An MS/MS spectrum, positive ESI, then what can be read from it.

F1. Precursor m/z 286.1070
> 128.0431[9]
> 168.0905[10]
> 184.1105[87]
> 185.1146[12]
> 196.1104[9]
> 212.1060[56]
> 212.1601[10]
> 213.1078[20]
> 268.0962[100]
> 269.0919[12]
Ion C16H16NO4+, likely [M+H]+ of C16H15NO4; structure open. Class: Coumarins and derivatives. Estimated probability 0.96. Observed at 322 s.
Annotated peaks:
  268.0962 C16H14NO3+ (H2O lost)
  212.1060 C14H14NO+ (C2H2O3 lost)
Chance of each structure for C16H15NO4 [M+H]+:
  Coumarin 343, O=C(O)c1cc2cc3c4c(c2oc1=O)CCCN4CCC3 (0.49)
  something else (0.51)

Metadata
Instrument: maXis
Run type: pooled QC
Method: maXis QTOF
Dataset: Coral Interface Metabolomics
Keywords: Coral
Accession: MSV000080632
